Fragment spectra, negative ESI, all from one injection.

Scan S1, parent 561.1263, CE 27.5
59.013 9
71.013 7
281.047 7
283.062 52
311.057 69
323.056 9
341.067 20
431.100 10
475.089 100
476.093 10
C26H25O14-; most likely C26H26O14 as [M-H]-. No structure assigned. (p = 0.99).
Peak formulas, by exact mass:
- m/z 475.089 C22H19O12-
- m/z 431.100 C21H19O10-
- m/z 341.067 C18H13O7-
- m/z 323.056 C18H11O6-
- m/z 311.057 C17H11O6-
- m/z 283.062 C16H11O5-
- m/z 281.047 C16H9O5-

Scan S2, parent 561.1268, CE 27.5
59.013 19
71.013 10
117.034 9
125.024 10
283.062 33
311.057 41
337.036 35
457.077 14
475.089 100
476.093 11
C26H25O14-; most likely C26H26O14 as [M-H]-. No structure assigned. (p = 0.95).
Peak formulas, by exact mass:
- m/z 475.089 C22H19O12-
- m/z 457.077 C22H17O11-
- m/z 311.057 C17H11O6-
- m/z 283.062 C16H11O5-
- m/z 125.024 C6H5O3-
- m/z 117.034 C8H5O-

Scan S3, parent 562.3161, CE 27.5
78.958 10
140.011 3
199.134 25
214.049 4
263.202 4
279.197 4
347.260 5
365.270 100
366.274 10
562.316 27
C27H49NO9P-; most likely C27H50NO9P as [M-H]-. No structure assigned. Class: Glycerophospholipids. (p = 0.97).
Peak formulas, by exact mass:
- m/z 562.316 C27H49NO9P- (precursor)
- m/z 365.270 C22H37O4-
- m/z 347.260 C22H35O3-
- m/z 263.202 C17H27O2-
- m/z 214.049 C5H13NO6P-
- m/z 199.134 C11H19O3-

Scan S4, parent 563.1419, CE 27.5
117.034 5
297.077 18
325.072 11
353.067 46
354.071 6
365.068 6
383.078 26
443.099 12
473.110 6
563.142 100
O=c1cc(-c2ccc(O)cc2)oc2c(C3OC(CO)C(O)C(O)C3O)c(O)c(C3OC(CO)C(O)C3O)c(O)c12 or a close isomer (C26H28O14, [M-H]-). (p = 1.00).
Structure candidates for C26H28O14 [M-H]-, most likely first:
- Schaftoside, O=c1cc(-c2ccc(O)cc2)oc2c(C3OCC(O)C(O)C3O)c(O)c(C3OC(CO)C(O)C(O)C3O)c(O)c12, p=0.14
- Isoschaftoside, O=c1cc(-c2ccc(O)cc2)oc2c(C3OC(CO)C(O)C(O)C3O)c(O)c(C3OCC(O)C(O)C3O)c(O)c12, p=0.11
- Apigenin 6-C-glucoside 8-C-arabinoside, O=c1cc(-c2ccc(O)cc2)oc2c(C3OC(CO)C(O)C3O)c(O)c(C3OC(CO)C(O)C(O)C3O)c(O)c12, p=0.05
- O=c1cc(-c2ccc(O)cc2)oc2c(C3OC(CO)C(O)C(O)C3O)c(O)c(C3OC(CO)C(O)C3O)c(O)c12, p=0.03
- something else, p=0.67
Peak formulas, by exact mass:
- m/z 563.142 C26H27O14- (precursor)
- m/z 473.110 C23H21O11-
- m/z 443.099 C22H19O10-
- m/z 383.078 C20H15O8-
- m/z 365.068 C20H13O7-
- m/z 353.067 C19H13O7-
- m/z 325.072 C18H13O6-
- m/z 297.077 C17H13O5-
- m/z 117.034 C8H5O-

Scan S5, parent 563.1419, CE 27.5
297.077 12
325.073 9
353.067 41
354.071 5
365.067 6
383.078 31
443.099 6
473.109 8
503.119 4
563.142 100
O=c1cc(-c2ccc(O)cc2)oc2c(C3OC(CO)C(O)C(O)C3O)c(O)c(C3OC(CO)C(O)C3O)c(O)c12 or a close isomer (C26H28O14, [M-H]-). (p = 1.00).
Structure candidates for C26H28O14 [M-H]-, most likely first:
- Schaftoside, O=c1cc(-c2ccc(O)cc2)oc2c(C3OCC(O)C(O)C3O)c(O)c(C3OC(CO)C(O)C(O)C3O)c(O)c12, p=0.14
- Isoschaftoside, O=c1cc(-c2ccc(O)cc2)oc2c(C3OC(CO)C(O)C(O)C3O)c(O)c(C3OCC(O)C(O)C3O)c(O)c12, p=0.11
- Apigenin 6-C-glucoside 8-C-arabinoside, O=c1cc(-c2ccc(O)cc2)oc2c(C3OC(CO)C(O)C3O)c(O)c(C3OC(CO)C(O)C(O)C3O)c(O)c12, p=0.05
- O=c1cc(-c2ccc(O)cc2)oc2c(C3OC(CO)C(O)C(O)C3O)c(O)c(C3OC(CO)C(O)C3O)c(O)c12, p=0.03
- something else, p=0.67
Peak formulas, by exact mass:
- m/z 563.142 C26H27O14- (precursor)
- m/z 503.119 C24H23O12-
- m/z 473.109 C23H21O11-
- m/z 443.099 C22H19O10-
- m/z 383.078 C20H15O8-
- m/z 365.067 C20H13O7-
- m/z 353.067 C19H13O7-
- m/z 325.073 C18H13O6-
- m/z 297.077 C17H13O5-

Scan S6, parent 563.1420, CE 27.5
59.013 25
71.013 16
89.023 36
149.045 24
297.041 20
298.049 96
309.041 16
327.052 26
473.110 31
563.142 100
C26H27O14-; most likely C26H28O14 as [M-H]-. No structure assigned. (p = 0.98).
Peak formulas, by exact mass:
- m/z 563.142 C26H27O14- (precursor)
- m/z 473.110 C23H21O11-
- m/z 327.052 C17H11O7-
- m/z 309.041 C17H9O6-
- m/z 298.049 C16H10O6-•
- m/z 297.041 C16H9O6-
- m/z 149.045 C5H9O5-

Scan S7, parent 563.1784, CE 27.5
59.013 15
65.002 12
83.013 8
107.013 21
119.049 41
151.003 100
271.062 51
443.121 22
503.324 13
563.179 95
The ion is C27H31O13-. Class: Flavonoids. (p = 0.97).
Peak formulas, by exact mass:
- m/z 563.179 C27H31O13- (precursor)
- m/z 443.121 C19H23O12-
- m/z 271.062 C15H11O5-
- m/z 119.049 C8H7O-

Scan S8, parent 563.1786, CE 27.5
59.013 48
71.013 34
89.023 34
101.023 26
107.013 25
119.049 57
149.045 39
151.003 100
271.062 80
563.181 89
The ion is C27H31O13-. Class: Flavonoids. (p = 0.97).
Peak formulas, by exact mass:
- m/z 563.181 C27H31O13- (precursor)
- m/z 271.062 C15H11O5-
- m/z 149.045 C5H9O5-
- m/z 119.049 C8H7O-

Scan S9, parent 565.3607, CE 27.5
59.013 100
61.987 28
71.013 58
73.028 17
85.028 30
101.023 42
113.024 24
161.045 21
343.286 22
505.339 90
Unassigned.

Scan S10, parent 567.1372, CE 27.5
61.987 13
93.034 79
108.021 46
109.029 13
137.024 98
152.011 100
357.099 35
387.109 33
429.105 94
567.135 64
The ion is C25H27O15-. (p = 0.98).
Peak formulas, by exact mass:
- m/z 567.135 C25H27O15- (precursor)
- m/z 429.105 C18H21O12-
- m/z 387.109 C20H19O8-
- m/z 357.099 C19H17O7-
- m/z 152.011 C7H4O4-•
- m/z 137.024 C7H5O3-
- m/z 109.029 C6H5O2-
- m/z 108.021 C6H4O2-•

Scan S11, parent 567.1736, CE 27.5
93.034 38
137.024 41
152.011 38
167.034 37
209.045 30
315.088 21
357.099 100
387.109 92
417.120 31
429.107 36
C26H31O14-; most likely C26H32O14 as [M-H]-. No structure assigned. (p = 0.98).
Peak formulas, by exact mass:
- m/z 417.120 C21H21O9-
- m/z 387.109 C20H19O8-
- m/z 357.099 C19H17O7-
- m/z 315.088 C17H15O6-
- m/z 209.045 C10H9O5-
- m/z 167.034 C8H7O4-
- m/z 152.011 C7H4O4-•
- m/z 137.024 C7H5O3-

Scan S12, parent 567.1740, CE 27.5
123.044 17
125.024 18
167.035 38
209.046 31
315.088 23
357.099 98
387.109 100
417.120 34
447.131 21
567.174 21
C26H31O14-; most likely C26H32O14 as [M-H]-. No structure assigned. (p = 1.00).
Peak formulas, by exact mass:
- m/z 567.174 C26H31O14- (precursor)
- m/z 447.131 C22H23O10-
- m/z 417.120 C21H21O9-
- m/z 387.109 C20H19O8-
- m/z 357.099 C19H17O7-
- m/z 315.088 C17H15O6-
- m/z 209.046 C10H9O5-
- m/z 167.035 C8H7O4-
- m/z 125.024 C6H5O3-
- m/z 123.044 C7H7O2-

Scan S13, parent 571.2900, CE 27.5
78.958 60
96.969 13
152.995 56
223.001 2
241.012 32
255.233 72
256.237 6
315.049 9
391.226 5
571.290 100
Level 3: LPI 16:0 | C25H49O12P | [M-H]-. The spectrum gives chain length, not branching or attachment site.
Peak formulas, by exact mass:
- m/z 571.290 C25H48O12P- (precursor)
- m/z 391.226 C19H36O6P-
- m/z 315.049 C9H16O10P-
- m/z 255.233 C16H31O2-
- m/z 241.012 C6H10O8P-
- m/z 152.995 C3H6O5P-

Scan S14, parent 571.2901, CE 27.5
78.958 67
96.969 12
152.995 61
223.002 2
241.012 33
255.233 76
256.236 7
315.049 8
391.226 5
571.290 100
[M-H]- of LPI 16:0, C25H49O12P (rule-based lipid annotation).
Peak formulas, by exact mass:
- m/z 571.290 C25H48O12P- (precursor)
- m/z 391.226 C19H36O6P-
- m/z 315.049 C9H16O10P-
- m/z 255.233 C16H31O2-
- m/z 241.012 C6H10O8P-
- m/z 152.995 C3H6O5P-

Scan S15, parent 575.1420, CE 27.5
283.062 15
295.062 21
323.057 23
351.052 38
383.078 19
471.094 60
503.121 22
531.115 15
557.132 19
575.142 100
The ion is C27H27O14-. Class: Flavonoids. (p = 1.00).
Peak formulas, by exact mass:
- m/z 575.142 C27H27O14- (precursor)
- m/z 557.132 C27H25O13-
- m/z 531.115 C25H23O13-
- m/z 503.121 C24H23O12-
- m/z 471.094 C23H19O11-
- m/z 383.078 C20H15O8-
- m/z 351.052 C19H11O7-
- m/z 323.057 C18H11O6-
- m/z 295.062 C17H11O5-
- m/z 283.062 C16H11O5-

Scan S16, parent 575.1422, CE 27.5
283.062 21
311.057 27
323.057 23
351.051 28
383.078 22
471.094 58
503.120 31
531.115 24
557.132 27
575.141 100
The ion is C27H27O14-. Class: Flavonoids. (p = 0.99).
Peak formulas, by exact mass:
- m/z 575.141 C27H27O14- (precursor)
- m/z 557.132 C27H25O13-
- m/z 531.115 C25H23O13-
- m/z 503.120 C24H23O12-
- m/z 471.094 C23H19O11-
- m/z 383.078 C20H15O8-
- m/z 351.051 C19H11O7-
- m/z 323.057 C18H11O6-
- m/z 311.057 C17H11O6-
- m/z 283.062 C16H11O5-

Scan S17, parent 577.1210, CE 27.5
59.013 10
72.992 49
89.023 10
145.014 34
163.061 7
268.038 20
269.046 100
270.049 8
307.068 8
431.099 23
The ion is C26H25O15-. (p = 0.99).
Peak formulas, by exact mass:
- m/z 431.099 C21H19O10-
- m/z 307.068 C11H15O10-
- m/z 269.046 C15H9O5-
- m/z 268.038 C15H8O5-•
- m/z 163.061 C6H11O5-
- m/z 145.014 C5H5O5-

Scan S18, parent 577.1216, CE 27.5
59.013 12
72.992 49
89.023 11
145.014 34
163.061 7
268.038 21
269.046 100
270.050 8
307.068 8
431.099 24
The ion is C26H25O15-. (p = 0.99).
Peak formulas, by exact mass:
- m/z 431.099 C21H19O10-
- m/z 307.068 C11H15O10-
- m/z 269.046 C15H9O5-
- m/z 268.038 C15H8O5-•
- m/z 163.061 C6H11O5-
- m/z 145.014 C5H5O5-

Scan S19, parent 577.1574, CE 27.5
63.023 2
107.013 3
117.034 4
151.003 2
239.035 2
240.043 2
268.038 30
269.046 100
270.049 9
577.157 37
[M-H]- of Rhoifolin (C27H30O14); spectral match. c1cc(O)ccc1-c1cc(=O)c2c(O)cc(OC3OC(CO)C(O)C(O)C3OC3OC(C)C(O)C(O)C3O)cc2o1 Alternative with the same formula: CC1OC(Oc2ccc(-c3cc(=O)c4c(O)cc(OC5OC(CO)C(O)C(O)C5O)cc4o3)cc2)C(O)C(O)C1O.
Peak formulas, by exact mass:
- m/z 577.157 C27H29O14- (precursor)
- m/z 269.046 C15H9O5-
- m/z 268.038 C15H8O5-•

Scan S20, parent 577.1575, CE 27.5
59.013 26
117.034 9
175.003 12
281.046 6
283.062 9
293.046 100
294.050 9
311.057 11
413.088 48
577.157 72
Vitexin-2''-O-rhamnoside, CC1OC(OC2C(c3c(O)cc(O)c4c(=O)cc(-c5ccc(O)cc5)oc34)OC(CO)C(O)C2O)C(O)C(O)C1O or a close isomer (C27H30O14, [M-H]-). (p = 1.00).
Structure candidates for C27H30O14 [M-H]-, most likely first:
- Vitexin-2''-O-rhamnoside, CC1OC(OC2C(c3c(O)cc(O)c4c(=O)cc(-c5ccc(O)cc5)oc34)OC(CO)C(O)C2O)C(O)C(O)C1O, p=0.49
- CC1OC(Oc2ccccc2-c2cc(=O)c3c(O)cc(O)c(C4OC(CO)C(O)C(O)C4O)c3o2)C(O)C(O)C1O, p=0.03
- something else, p=0.48
Peak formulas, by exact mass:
- m/z 577.157 C27H29O14- (precursor)
- m/z 413.088 C21H17O9-
- m/z 311.057 C17H11O6-
- m/z 293.046 C17H9O5-
- m/z 283.062 C16H11O5-
- m/z 281.046 C16H9O5-

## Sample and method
Study organism: Ormosia hosiei
Mass spectrometer: Q Exactive
Study: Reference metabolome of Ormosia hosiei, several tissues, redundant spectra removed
